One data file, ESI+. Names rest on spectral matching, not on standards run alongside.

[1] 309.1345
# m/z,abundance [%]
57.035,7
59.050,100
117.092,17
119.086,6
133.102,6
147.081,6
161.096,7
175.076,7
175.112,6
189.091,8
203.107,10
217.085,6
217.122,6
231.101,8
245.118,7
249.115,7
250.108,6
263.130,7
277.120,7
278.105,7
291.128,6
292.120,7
C16H21O6+; most likely C16H20O6 as [M+H]+. No structure assigned. Estimated probability 0.91. Eluted at 5.4 min.

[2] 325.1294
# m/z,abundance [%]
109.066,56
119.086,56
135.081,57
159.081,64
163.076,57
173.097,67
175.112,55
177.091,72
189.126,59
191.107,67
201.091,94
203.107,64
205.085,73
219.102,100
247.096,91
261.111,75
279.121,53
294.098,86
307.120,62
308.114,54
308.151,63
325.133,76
C16H21O7+; most likely C16H20O7 as [M+H]+. No structure assigned. Estimated probability 0.95. Eluted at 5.4 min.

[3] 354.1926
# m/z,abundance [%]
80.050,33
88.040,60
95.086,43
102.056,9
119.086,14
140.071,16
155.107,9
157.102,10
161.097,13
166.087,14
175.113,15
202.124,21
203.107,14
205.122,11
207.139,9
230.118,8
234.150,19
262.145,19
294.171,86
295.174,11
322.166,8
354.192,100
C18H28NO6+; most likely C18H27NO6 as [M+H]+. No structure assigned. Estimated probability 0.97. Eluted at 5.7 min.
Chance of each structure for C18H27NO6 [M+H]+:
COC(=O)CC1C(C(C)=CC=CC(C)C(=O)OC)CNC1C(=O)OC (in silico), p=0.14
none of these, p=0.86

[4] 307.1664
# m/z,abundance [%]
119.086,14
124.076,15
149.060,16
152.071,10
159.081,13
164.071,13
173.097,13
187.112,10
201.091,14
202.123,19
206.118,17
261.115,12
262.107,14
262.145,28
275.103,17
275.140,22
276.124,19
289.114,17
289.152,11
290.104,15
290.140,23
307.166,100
Peaks explained: 290.140 C16H20NO4+, 275.140 C15H19N2O3+, 262.145 C15H20NO3+. Ion formula probably C16H23N2O4+. Estimated probability 0.81. Eluted at 4.9 min.

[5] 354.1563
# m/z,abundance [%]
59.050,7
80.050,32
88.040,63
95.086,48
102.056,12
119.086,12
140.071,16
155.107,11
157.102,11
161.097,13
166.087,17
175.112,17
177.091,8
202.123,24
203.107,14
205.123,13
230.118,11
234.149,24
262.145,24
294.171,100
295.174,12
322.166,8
Composition C17H24NO7+; not identified further. Estimated probability 0.97. Eluted at 5.6 min.

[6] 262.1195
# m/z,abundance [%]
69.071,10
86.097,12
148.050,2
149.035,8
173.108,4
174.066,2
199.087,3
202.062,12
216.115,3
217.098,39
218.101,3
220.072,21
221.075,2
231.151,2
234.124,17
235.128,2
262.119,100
Neutral losses: CO (carbon monoxide) to 234.124, C3H6 (propene) to 220.072, CH3NO (formamide (or NH3 + CO)) to 217.098. [M+H]+, C13H15N3O3, CC(C)C1(C)N=C(c2ncccc2C(=O)O)NC1=O, Imazapyr [level 2]. Eluted at 5.0 min.

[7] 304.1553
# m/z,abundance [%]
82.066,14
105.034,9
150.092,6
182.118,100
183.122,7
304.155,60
Fragments: 182.118 C10H16NO2+, 82.066 C5H8N+. Neutral formula C17H21NO4 ([M+H]+); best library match Cocaine, SMILES COC(=O)C1C(OC(=O)c2ccccc2)CC2CCC1N2C. Class: Benzene and substituted derivatives. Eluted at 5.3 min.

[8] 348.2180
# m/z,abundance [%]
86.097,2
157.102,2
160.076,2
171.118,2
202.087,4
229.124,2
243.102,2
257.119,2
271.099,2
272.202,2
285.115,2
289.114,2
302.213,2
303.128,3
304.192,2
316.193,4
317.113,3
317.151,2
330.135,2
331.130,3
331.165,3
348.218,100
Fragment formulas: 316.193 C19H26NO3+, 202.087 C12H12NO2+. Composition C20H30NO4+; not identified further. Estimated probability 0.96. Eluted at 4.8 min.

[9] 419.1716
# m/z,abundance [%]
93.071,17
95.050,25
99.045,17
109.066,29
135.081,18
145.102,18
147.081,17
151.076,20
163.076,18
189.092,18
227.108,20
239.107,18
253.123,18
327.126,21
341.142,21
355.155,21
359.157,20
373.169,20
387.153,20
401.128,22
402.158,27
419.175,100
Assigned ions: 355.155 C21H23O5+, 327.126 C19H19O5+, 109.066 C7H9O+, 95.050 C6H7O+. Composition C22H27O8+; not identified further. Estimated probability 0.90. Eluted at 5.4 min.

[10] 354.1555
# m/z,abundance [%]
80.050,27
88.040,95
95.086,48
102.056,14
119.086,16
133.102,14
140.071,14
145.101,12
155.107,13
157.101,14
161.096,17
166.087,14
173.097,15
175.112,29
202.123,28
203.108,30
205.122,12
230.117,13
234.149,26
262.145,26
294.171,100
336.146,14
Fragments: 203.108 C13H15O2+, 95.086 C7H11+, 88.040 C3H6NO2+. Composition C17H24NO7+; not identified further. Estimated probability 0.97. Eluted at 5.9 min.

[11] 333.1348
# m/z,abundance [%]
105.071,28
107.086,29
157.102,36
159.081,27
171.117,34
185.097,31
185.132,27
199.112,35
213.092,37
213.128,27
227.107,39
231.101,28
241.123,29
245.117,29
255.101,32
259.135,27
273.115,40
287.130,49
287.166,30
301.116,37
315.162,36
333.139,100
Fragments: 287.130 C17H19O4+, 273.115 C16H17O4+, 227.107 C15H15O2+. Composition C18H21O6+; not identified further. Estimated probability 0.99. Eluted at 5.9 min.

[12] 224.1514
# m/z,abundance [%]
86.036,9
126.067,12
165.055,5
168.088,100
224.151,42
Fragment formulas: 168.088 C6H10N5O+, 126.067 C5H8N3O+. C10H18N5O+; most likely C10H17N5O as [M+H]+. No structure assigned. Class: Triazines. Estimated probability 0.97. Eluted at 4.7 min.
Chance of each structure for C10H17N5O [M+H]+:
CC(C)(C)Nc1nc(NC2CC2)nc(=O)[nH]1, p=0.49
C=CCOc1nc(N)nc(NC(C)(C)C)n1 (in silico), p=0.04
none of these, p=0.47

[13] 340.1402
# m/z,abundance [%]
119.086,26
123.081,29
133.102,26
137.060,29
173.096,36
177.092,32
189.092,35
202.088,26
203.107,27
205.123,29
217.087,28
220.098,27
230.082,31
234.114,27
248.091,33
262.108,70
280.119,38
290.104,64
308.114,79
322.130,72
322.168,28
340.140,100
Assigned ions: 322.130 C16H20NO6+, 308.114 C15H18NO6+, 290.104 C15H16NO5+, 262.108 C14H16NO4+. Composition C16H22NO7+; not identified further. Estimated probability 0.96. Eluted at 5.6 min.

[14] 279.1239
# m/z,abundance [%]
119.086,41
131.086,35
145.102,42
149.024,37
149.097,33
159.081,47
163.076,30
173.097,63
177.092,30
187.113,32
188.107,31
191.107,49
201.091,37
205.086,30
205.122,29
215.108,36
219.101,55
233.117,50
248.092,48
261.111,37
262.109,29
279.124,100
Assigned ions: 233.117 C14H17O3+, 191.107 C12H15O2+, 173.097 C12H13O+. Composition C15H19O5+; not identified further. Estimated probability 1.00. Eluted at 6.0 min.

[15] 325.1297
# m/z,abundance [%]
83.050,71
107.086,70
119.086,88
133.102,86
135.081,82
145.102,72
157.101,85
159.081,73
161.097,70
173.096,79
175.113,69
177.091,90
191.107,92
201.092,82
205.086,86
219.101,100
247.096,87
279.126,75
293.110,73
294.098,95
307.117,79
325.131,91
C16H21O7+; most likely C16H20O7 as [M+H]+. No structure assigned. Estimated probability 0.95. Eluted at 5.6 min.

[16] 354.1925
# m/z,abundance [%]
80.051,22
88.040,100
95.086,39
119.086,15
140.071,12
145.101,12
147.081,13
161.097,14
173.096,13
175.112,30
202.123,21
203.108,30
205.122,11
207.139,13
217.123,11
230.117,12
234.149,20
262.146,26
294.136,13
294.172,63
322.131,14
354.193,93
C18H28NO6+; most likely C18H27NO6 as [M+H]+. No structure assigned. Estimated probability 0.94. Eluted at 5.9 min.
Chance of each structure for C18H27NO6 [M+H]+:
COC(=O)CC1C(C(C)=CC=CC(C)C(=O)OC)CNC1C(=O)OC (in silico), p=0.14
none of these, p=0.86

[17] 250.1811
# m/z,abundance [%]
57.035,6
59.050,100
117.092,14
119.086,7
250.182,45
Composition C15H24NO2+; not identified further. Estimated probability 0.99. Eluted at 4.9 min.

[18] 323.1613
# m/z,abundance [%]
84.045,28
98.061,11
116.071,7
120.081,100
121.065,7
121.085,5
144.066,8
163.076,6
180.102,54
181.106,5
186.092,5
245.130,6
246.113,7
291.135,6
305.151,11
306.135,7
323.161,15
C16H23N2O5+; most likely C16H22N2O5 as [M+H]+. No structure assigned. Class: Carboxylic acids and derivatives. Estimated probability 0.97. Eluted at 4.7 min.
Chance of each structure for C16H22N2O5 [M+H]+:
COC(=O)C(N)CCC(=O)NC(Cc1ccccc1)C(=O)OC (in silico), p=0.19
none of these, p=0.81

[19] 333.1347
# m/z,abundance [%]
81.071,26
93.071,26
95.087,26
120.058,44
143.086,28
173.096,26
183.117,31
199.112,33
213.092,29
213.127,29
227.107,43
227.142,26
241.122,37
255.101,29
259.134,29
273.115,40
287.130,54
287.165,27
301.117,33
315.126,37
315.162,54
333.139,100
Composition C18H21O6+; not identified further. Estimated probability 1.00. Eluted at 5.7 min.

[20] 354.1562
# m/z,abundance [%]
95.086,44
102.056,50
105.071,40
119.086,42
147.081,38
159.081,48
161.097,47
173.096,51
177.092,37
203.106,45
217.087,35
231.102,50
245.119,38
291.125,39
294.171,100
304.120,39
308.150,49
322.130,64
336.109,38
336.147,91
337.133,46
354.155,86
Main product ions: 336.147 C17H22NO6+, 322.130 C16H20NO6+, 308.150 C16H22NO5+, 231.102 C14H15O3+, 173.096 C12H13O+, 102.056 C4H8NO2+. Composition C17H24NO7+; not identified further. Estimated probability 0.97. Eluted at 4.7 min.

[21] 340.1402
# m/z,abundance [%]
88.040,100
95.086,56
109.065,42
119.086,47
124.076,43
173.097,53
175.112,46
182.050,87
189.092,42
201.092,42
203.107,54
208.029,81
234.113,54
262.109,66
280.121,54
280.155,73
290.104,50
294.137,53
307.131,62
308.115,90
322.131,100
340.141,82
C16H22NO7+; most likely C16H21NO7 as [M+H]+. No structure assigned. Estimated probability 0.91. Eluted at 4.9 min.

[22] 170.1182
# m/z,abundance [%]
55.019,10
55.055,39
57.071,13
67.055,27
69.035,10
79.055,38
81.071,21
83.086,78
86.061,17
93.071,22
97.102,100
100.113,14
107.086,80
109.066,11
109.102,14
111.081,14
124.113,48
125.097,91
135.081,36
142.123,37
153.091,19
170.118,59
Composition C9H16NO2+; not identified further. Estimated probability 1.00. Eluted at 6.0 min.

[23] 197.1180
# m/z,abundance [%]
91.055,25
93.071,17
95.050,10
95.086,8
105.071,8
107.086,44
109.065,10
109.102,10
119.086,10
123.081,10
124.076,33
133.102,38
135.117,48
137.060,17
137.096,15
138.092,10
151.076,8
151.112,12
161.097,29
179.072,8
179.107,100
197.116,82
[M+H]+ of C11H16O3. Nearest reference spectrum Loliolide, CC1(C)CC(O)CC2(C)OC(=O)C=C12; the fit is partial, so an isomer is as likely. Class: Organoheterocyclic compounds > Benzofurans. Eluted at 5.5 min.

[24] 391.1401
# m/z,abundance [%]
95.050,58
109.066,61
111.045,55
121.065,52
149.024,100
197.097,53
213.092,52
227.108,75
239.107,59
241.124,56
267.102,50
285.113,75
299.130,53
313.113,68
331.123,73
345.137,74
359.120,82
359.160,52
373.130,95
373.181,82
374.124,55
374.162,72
Composition C20H23O8+; not identified further. Estimated probability 0.93. Eluted at 5.0 min.
Chance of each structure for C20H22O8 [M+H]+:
COC(=O)C(C)C1OC(=O)C=C2C1=CC1OC(=O)C3(C)C(O)C4OC4C2(C)C13, p=0.13
Cordyanhydride A, CCC=CC1=C(CC(CC)CC2=C(CCC(=O)O)C(=O)OC2=O)C(=O)OC1=O, p=0.03
none of these, p=0.84

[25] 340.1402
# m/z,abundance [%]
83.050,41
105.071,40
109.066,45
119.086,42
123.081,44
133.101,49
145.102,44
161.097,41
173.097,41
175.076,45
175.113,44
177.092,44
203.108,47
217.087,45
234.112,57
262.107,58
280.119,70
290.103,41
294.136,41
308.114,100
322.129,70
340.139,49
C16H22NO7+; most likely C16H21NO7 as [M+H]+. No structure assigned. Estimated probability 0.83. Eluted at 5.4 min.

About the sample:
Listed for the study as a whole: Synechococcus, environmental samples
Mass spectrometer: Q Exactive
Method: Pos mode, MS2
Data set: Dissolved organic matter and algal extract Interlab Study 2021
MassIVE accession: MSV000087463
